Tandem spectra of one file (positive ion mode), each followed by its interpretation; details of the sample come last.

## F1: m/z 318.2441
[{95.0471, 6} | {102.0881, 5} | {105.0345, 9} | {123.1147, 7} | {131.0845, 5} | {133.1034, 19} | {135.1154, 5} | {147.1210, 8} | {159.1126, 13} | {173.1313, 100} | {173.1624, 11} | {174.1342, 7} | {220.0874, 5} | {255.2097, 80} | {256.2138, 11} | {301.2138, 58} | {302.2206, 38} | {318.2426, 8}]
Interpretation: Peaks explained: 301.2138 C20H29O2+, 255.2097 C19H27+, 173.1313 C13H17+. Ion formula C20H32NO2+; adduct and structure open. Eluted at 5.0 min.

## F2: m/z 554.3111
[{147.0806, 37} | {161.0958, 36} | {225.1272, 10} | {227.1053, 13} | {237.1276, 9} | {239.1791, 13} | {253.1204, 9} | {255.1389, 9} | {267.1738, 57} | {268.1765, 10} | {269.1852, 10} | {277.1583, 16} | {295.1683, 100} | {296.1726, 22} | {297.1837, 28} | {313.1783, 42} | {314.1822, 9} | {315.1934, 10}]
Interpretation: C32H44NO7+; most likely C32H40O7 as [M+NH4]+. No structure assigned. Likely class: Prenol lipids. Eluted at 5.1 min.
Ranked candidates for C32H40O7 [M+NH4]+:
CC(=O)OC12C(OC(=O)CCCc3ccccc3)C(C)C3(O)C4C=C(C)C(=O)C4C(O)C(C)=CC3C1C2(C)C (in silico) 0.12
not listed 0.88

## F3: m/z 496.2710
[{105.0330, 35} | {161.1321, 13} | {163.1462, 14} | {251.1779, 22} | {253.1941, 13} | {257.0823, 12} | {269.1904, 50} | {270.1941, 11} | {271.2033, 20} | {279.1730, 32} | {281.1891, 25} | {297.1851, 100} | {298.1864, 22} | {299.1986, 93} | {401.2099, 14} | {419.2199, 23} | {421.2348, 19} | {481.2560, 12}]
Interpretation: Peaks explained: 299.1986 C20H27O2+, 297.1851 C20H25O2+, 281.1891 C20H25O+, 279.1730 C20H23O+, 269.1904 C19H25O+, 105.0330 C7H5O+. C29H38NO6+; most likely C29H34O6 as [M+NH4]+. No structure assigned. Eluted at 5.4 min.

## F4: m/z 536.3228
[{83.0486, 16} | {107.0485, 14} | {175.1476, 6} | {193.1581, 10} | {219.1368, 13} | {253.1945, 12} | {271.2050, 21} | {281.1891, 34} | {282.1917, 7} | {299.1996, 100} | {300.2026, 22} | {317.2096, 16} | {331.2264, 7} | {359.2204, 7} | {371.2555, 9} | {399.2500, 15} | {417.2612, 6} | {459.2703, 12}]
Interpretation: Assigned ions: 299.1996 C20H27O2+, 281.1891 C20H25O+. C29H46NO8+; most likely C29H42O8 as [M+NH4]+. No structure assigned. Eluted at 5.4 min.

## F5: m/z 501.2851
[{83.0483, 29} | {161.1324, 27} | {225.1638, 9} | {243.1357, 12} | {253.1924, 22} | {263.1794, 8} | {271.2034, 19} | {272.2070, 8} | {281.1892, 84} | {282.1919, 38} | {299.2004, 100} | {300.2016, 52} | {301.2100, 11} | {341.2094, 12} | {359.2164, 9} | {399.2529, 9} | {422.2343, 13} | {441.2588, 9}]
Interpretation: Ion formula C29H41O7+; adduct and structure open. Eluted at 5.5 min.

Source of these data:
Sample origin: Euphorbia weberbaueri
Instrument: Maxis II q-TOF
Study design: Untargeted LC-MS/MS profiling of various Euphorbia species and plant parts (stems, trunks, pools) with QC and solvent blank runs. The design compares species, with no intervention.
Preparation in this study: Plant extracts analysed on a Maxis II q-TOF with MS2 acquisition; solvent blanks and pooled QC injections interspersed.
Title: Various plant parts
